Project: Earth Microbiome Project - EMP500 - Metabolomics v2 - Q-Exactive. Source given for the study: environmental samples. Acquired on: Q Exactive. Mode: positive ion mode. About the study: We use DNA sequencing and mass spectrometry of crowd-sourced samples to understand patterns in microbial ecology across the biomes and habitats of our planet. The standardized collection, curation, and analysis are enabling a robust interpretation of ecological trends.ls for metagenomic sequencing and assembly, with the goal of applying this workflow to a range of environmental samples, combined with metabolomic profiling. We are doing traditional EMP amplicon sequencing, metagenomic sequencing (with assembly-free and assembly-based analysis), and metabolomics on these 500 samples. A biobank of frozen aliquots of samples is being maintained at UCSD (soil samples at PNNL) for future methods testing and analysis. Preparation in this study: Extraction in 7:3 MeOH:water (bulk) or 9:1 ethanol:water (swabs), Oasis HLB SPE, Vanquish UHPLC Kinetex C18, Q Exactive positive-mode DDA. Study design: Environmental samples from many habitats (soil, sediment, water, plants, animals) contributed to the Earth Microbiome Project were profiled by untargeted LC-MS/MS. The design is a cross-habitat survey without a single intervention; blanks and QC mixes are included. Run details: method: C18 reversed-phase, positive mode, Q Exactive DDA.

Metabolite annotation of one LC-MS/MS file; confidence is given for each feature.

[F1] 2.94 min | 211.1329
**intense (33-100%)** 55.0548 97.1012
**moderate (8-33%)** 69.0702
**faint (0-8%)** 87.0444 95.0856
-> The ion is C12H19O3+.
Peaks:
97.1012 C7H13+
95.0856 C7H11+
87.0444 C4H7O2+
69.0702 C5H9+
55.0548 C4H7+

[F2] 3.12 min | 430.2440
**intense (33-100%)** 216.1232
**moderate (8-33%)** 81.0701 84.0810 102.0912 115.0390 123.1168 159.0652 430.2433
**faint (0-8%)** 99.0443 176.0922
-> The ion is C21H36NO8+.
Peaks:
430.2433 C21H36NO8+ (precursor)
216.1232 C10H18NO4+
176.0922 C7H14NO4+
159.0652 C7H11O4+
123.1168 C9H15+
115.0390 C5H7O3+
102.0912 C5H12NO+
99.0443 C5H7O2+
84.0810 C5H10N+
81.0701 C6H9+

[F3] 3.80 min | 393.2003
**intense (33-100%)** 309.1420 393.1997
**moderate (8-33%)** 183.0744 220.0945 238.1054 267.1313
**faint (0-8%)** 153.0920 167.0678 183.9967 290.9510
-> Not annotated.

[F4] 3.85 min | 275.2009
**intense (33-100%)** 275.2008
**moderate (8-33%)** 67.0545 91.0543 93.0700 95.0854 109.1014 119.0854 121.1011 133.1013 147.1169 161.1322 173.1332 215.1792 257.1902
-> The ion is C18H27O2+.
Peaks:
275.2008 C18H27O2+ (precursor)
257.1902 C18H25O+
215.1792 C16H23+
173.1332 C13H17+
161.1322 C12H17+
147.1169 C11H15+
133.1013 C10H13+
121.1011 C9H13+
119.0854 C9H11+
109.1014 C8H13+
95.0854 C7H11+
93.0700 C7H9+
91.0543 C7H7+
67.0545 C5H7+

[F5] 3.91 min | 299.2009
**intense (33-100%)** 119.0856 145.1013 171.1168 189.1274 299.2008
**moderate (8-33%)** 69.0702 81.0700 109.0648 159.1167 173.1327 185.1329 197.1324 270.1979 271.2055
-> The ion is C20H27O2+.
Peaks:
299.2008 C20H27O2+ (precursor)
271.2055 C19H27O+
270.1979 C19H26O+•
197.1324 C15H17+
189.1274 C13H17O+
185.1329 C14H17+
173.1327 C13H17+
171.1168 C13H15+
159.1167 C12H15+
145.1013 C11H13+
119.0856 C9H11+
109.0648 C7H9O+
81.0700 C6H9+
69.0702 C5H9+

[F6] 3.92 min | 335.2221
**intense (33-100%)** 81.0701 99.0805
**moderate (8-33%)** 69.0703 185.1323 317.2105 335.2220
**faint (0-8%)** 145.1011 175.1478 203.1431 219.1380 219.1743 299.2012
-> The ion is C20H31O4+.
Peaks:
335.2220 C20H31O4+ (precursor)
317.2105 C20H29O3+
299.2012 C20H27O2+
219.1743 C15H23O+
219.1380 C14H19O2+
203.1431 C14H19O+
185.1323 C14H17+
175.1478 C13H19+
145.1011 C11H13+
99.0805 C6H11O+
81.0701 C6H9+
69.0703 C5H9+

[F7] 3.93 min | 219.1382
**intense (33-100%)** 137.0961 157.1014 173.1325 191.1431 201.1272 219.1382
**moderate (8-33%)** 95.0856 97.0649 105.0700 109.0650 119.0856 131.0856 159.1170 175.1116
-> The ion is C14H19O2+.
Peaks:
219.1382 C14H19O2+ (precursor)
201.1272 C14H17O+
191.1431 C13H19O+
175.1116 C12H15O+
173.1325 C13H17+
159.1170 C12H15+
157.1014 C12H13+
137.0961 C9H13O+
131.0856 C10H11+
119.0856 C9H11+
109.0650 C7H9O+
105.0700 C8H9+
97.0649 C6H9O+
95.0856 C7H11+

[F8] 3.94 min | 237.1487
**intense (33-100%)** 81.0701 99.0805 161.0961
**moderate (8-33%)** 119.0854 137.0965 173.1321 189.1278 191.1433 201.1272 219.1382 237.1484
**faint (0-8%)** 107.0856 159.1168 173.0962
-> The ion is C14H21O3+.
Peaks:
237.1484 C14H21O3+ (precursor)
219.1382 C14H19O2+
201.1272 C14H17O+
191.1433 C13H19O+
189.1278 C13H17O+
173.1321 C13H17+
173.0962 C12H13O+
161.0961 C11H13O+
159.1168 C12H15+
137.0965 C9H13O+
119.0854 C9H11+
107.0856 C8H11+
99.0805 C6H11O+
81.0701 C6H9+

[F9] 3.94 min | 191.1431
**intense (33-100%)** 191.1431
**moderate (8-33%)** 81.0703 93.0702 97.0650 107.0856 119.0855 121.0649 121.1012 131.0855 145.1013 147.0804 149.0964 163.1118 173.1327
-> The ion is C13H19O+.
Peaks:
191.1431 C13H19O+ (precursor)
173.1327 C13H17+
163.1118 C11H15O+
149.0964 C10H13O+
147.0804 C10H11O+
145.1013 C11H13+
131.0855 C10H11+
121.1012 C9H13+
121.0649 C8H9O+
119.0855 C9H11+
107.0856 C8H11+
97.0650 C6H9O+
93.0702 C7H9+
81.0703 C6H9+

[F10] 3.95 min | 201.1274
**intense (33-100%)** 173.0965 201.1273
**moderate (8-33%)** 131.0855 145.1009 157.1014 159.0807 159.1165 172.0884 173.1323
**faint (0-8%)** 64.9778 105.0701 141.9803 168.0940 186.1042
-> The ion is C14H17O+.
Peaks:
201.1273 C14H17O+ (precursor)
186.1042 C13H14O+•
173.1323 C13H17+
173.0965 C12H13O+
172.0884 C12H12O+•
168.0940 C13H12+•
159.1165 C12H15+
159.0807 C11H11O+
157.1014 C12H13+
145.1009 C11H13+
131.0855 C10H11+
105.0701 C8H9+

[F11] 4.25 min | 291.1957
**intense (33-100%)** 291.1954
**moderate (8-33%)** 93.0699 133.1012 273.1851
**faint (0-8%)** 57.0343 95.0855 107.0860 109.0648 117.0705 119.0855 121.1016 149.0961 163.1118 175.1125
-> The ion is C18H27O3+.
Peaks:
291.1954 C18H27O3+ (precursor)
273.1851 C18H25O2+
175.1125 C12H15O+
163.1118 C11H15O+
149.0961 C10H13O+
133.1012 C10H13+
121.1016 C9H13+
119.0855 C9H11+
117.0705 C9H9+
109.0648 C7H9O+
107.0860 C8H11+
95.0855 C7H11+
93.0699 C7H9+
57.0343 C3H5O+

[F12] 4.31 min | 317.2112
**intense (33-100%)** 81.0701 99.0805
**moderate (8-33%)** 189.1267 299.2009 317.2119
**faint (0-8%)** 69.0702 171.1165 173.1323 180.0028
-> The ion is C20H29O3+.
Peaks:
317.2119 C20H29O3+ (precursor)
299.2009 C20H27O2+
189.1267 C13H17O+
173.1323 C13H17+
171.1165 C13H15+
99.0805 C6H11O+
81.0701 C6H9+
69.0702 C5H9+

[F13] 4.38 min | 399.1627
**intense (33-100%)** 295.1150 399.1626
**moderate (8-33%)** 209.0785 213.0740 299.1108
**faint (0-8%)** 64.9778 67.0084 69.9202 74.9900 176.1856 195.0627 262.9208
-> Likely formula C17H28O9 ([M+Na]+, ion C17H28NaO9+).
Peaks:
399.1626 C17H28NaO9+ (precursor)
299.1108 C12H20NaO7+
295.1150 C13H20NaO6+
213.0740 C8H14NaO5+
209.0785 C9H14NaO4+
195.0627 C8H12NaO4+
Candidates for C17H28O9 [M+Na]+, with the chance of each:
COC(=O)CC(C)OC(=O)CC(C)OC(=O)CC(C)OC(=O)CC(C)O (in silico): 20%
none of these: 80%

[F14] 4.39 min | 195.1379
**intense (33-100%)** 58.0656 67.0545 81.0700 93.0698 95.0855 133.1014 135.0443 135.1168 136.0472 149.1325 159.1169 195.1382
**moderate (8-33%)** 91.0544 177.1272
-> The ion is C12H19O2+.
Peaks:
195.1382 C12H19O2+ (precursor)
177.1272 C12H17O+
159.1169 C12H15+
149.1325 C11H17+
135.1168 C10H15+
133.1014 C10H13+
95.0855 C7H11+
93.0698 C7H9+
91.0544 C7H7+
81.0700 C6H9+
67.0545 C5H7+

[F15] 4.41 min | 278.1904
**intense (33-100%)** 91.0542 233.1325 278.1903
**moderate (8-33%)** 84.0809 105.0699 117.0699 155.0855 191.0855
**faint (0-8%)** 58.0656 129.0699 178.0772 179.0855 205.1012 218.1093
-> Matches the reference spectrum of Amitriptyline. Formula C20H23N, ion [M+H]+, structure CN(C)CCC=C1c2ccccc2CCc2ccccc21.
Peaks:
278.1903 C20H24N+ (precursor)
233.1325 C18H17+
218.1093 C17H14+•
205.1012 C16H13+
191.0855 C15H11+
179.0855 C14H11+
155.0855 C12H11+
129.0699 C10H9+
117.0699 C9H9+
105.0699 C8H9+
91.0542 C7H7+ benzyl/tropylium
84.0809 C5H10N+
58.0656 C3H8N+ dimethyliminium

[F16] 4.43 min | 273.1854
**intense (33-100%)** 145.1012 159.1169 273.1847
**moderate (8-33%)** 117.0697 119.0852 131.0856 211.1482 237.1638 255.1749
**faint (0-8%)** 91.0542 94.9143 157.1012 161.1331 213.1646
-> The ion is C18H25O2+.
Peaks:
273.1847 C18H25O2+ (precursor)
255.1749 C18H23O+
237.1638 C18H21+
213.1646 C16H21+
211.1482 C16H19+
161.1331 C12H17+
159.1169 C12H15+
157.1012 C12H13+
145.1012 C11H13+
131.0856 C10H11+
119.0852 C9H11+
117.0697 C9H9+
91.0542 C7H7+

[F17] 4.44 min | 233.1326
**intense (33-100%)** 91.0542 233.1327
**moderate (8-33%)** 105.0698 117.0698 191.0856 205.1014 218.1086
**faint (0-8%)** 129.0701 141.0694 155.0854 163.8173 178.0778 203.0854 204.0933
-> The ion is C18H17+.
Peaks:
233.1327 C18H17+ (precursor)
218.1086 C17H14+•
205.1014 C16H13+
203.0854 C16H11+
191.0856 C15H11+
155.0854 C12H11+
141.0694 C11H9+
129.0701 C10H9+
117.0698 C9H9+
105.0698 C8H9+
91.0542 C7H7+

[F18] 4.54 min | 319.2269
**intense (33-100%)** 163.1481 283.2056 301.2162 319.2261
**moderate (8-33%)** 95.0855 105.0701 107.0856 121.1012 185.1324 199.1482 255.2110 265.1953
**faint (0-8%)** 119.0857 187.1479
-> The ion is C20H31O3+.
Peaks:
319.2261 C20H31O3+ (precursor)
301.2162 C20H29O2+
283.2056 C20H27O+
265.1953 C20H25+
255.2110 C19H27+
199.1482 C15H19+
187.1479 C14H19+
185.1324 C14H17+
163.1481 C12H19+
121.1012 C9H13+
119.0857 C9H11+
107.0856 C8H11+
105.0701 C8H9+
95.0855 C7H11+

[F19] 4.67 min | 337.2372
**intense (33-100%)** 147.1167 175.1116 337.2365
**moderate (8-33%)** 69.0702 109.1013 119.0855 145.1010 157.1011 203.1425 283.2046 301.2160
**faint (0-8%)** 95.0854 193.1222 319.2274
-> The ion is C20H33O4+.
Peaks:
337.2365 C20H33O4+ (precursor)
319.2274 C20H31O3+
301.2160 C20H29O2+
203.1425 C14H19O+
193.1222 C12H17O2+
175.1116 C12H15O+
157.1011 C12H13+
147.1167 C11H15+
145.1010 C11H13+
119.0855 C9H11+
109.1013 C8H13+
95.0854 C7H11+
69.0702 C5H9+

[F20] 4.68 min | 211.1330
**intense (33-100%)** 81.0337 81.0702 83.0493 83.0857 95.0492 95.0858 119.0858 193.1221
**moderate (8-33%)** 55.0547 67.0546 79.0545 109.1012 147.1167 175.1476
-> The ion is C12H19O3+.
Peaks:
193.1221 C12H17O2+
147.1167 C11H15+
119.0858 C9H11+
109.1012 C8H13+
95.0858 C7H11+
95.0492 C6H7O+
83.0857 C6H11+
83.0493 C5H7O+
81.0702 C6H9+
81.0337 C5H5O+
79.0545 C6H7+
67.0546 C5H7+
55.0547 C4H7+

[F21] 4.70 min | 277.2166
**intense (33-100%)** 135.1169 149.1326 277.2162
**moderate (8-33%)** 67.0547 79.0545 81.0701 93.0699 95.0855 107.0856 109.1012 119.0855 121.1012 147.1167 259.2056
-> The ion is C18H29O2+.
Peaks:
277.2162 C18H29O2+ (precursor)
259.2056 C18H27O+
149.1326 C11H17+
147.1167 C11H15+
135.1169 C10H15+
121.1012 C9H13+
119.0855 C9H11+
109.1012 C8H13+
107.0856 C8H11+
95.0855 C7H11+
93.0699 C7H9+
81.0701 C6H9+
79.0545 C6H7+
67.0547 C5H7+

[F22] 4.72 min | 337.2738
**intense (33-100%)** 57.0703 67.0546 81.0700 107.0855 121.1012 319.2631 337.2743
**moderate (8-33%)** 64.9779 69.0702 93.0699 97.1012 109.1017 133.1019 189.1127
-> The ion is C21H37O3+.
Peaks:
337.2743 C21H37O3+ (precursor)
319.2631 C21H35O2+
133.1019 C10H13+
121.1012 C9H13+
109.1017 C8H13+
107.0855 C8H11+
97.1012 C7H13+
93.0699 C7H9+
81.0700 C6H9+
69.0702 C5H9+
67.0546 C5H7+
57.0703 C4H9+

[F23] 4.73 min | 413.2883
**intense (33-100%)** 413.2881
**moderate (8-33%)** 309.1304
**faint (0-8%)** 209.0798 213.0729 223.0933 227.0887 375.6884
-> No confident match or formula.

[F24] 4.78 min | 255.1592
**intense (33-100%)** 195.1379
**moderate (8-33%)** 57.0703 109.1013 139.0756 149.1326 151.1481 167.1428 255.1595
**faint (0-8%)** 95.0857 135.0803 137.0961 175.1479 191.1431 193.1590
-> Likely formula C14H22O4 ([M+H]+, ion C14H23O4+).
Peaks:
255.1595 C14H23O4+ (precursor)
195.1379 C12H19O2+
193.1590 C13H21O+
191.1431 C13H19O+
175.1479 C13H19+
167.1428 C11H19O+
151.1481 C11H19+
149.1326 C11H17+
139.0756 C8H11O2+
137.0961 C9H13O+
135.0803 C9H11O+
109.1013 C8H13+
95.0857 C7H11+
57.0703 C4H9+

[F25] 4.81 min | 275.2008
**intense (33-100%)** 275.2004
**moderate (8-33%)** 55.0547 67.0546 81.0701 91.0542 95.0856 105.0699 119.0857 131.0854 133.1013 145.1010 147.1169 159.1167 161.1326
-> The ion is C18H27O2+.
Peaks:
275.2004 C18H27O2+ (precursor)
161.1326 C12H17+
159.1167 C12H15+
147.1169 C11H15+
145.1010 C11H13+
133.1013 C10H13+
131.0854 C10H11+
119.0857 C9H11+
105.0699 C8H9+
95.0856 C7H11+
91.0542 C7H7+
81.0701 C6H9+
67.0546 C5H7+
55.0547 C4H7+

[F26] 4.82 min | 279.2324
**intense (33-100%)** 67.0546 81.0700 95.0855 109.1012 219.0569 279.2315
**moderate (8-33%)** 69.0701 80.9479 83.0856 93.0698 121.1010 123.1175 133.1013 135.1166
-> The ion is C18H31O2+.
Peaks:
279.2315 C18H31O2+ (precursor)
135.1166 C10H15+
133.1013 C10H13+
123.1175 C9H15+
121.1010 C9H13+
109.1012 C8H13+
95.0855 C7H11+
93.0698 C7H9+
83.0856 C6H11+
81.0700 C6H9+
69.0701 C5H9+
67.0546 C5H7+

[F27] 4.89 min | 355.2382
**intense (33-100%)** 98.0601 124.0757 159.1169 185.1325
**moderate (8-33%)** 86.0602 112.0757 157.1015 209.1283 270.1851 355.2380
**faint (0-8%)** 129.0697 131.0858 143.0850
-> Best ion formula, uncertain: C22H31N2O2+.
Peaks:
355.2380 C22H31N2O2+ (precursor)
270.1851 C18H24NO+
209.1283 C11H17N2O2+
185.1325 C14H17+
159.1169 C12H15+
157.1015 C12H13+
143.0850 C11H11+
131.0858 C10H11+
129.0697 C10H9+
124.0757 C7H10NO+
112.0757 C6H10NO+
98.0601 C5H8NO+
86.0602 C4H8NO+

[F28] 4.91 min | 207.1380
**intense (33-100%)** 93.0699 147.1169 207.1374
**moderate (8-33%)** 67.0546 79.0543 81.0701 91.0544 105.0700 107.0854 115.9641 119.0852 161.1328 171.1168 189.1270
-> The ion is C13H19O2+.
Peaks:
207.1374 C13H19O2+ (precursor)
189.1270 C13H17O+
171.1168 C13H15+
161.1328 C12H17+
147.1169 C11H15+
119.0852 C9H11+
107.0854 C8H11+
105.0700 C8H9+
93.0699 C7H9+
91.0544 C7H7+
81.0701 C6H9+
79.0543 C6H7+
67.0546 C5H7+

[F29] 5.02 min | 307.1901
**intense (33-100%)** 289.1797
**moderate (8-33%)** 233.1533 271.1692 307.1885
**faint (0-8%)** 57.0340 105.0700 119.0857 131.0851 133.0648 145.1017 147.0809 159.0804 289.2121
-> The ion is C18H27O4+.
Peaks:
307.1885 C18H27O4+ (precursor)
289.1797 C18H25O3+
271.1692 C18H23O2+
233.1533 C15H21O2+
159.0804 C11H11O+
147.0809 C10H11O+
145.1017 C11H13+
133.0648 C9H9O+
131.0851 C10H11+
119.0857 C9H11+
105.0700 C8H9+
57.0340 C3H5O+

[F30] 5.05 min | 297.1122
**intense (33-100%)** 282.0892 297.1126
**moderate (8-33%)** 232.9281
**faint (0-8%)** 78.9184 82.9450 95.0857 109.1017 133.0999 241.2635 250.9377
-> Likely formula C18H16O4 ([M+H]+, ion C18H17O4+).
Peaks:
297.1126 C18H17O4+ (precursor)
282.0892 C17H14O4+•
95.0857 C7H11+
Candidates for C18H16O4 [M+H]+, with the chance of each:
Desmosflavone, COc1c(C)c(O)c2c(=O)cc(-c3ccccc3)oc2c1C: 41%
5-methoxy-3-(4-methoxyphenyl)-7-methylchromen-4-one, COc1ccc(-c2coc3cc(C)cc(OC)c3c2=O)cc1: 3%
none of these: 56%
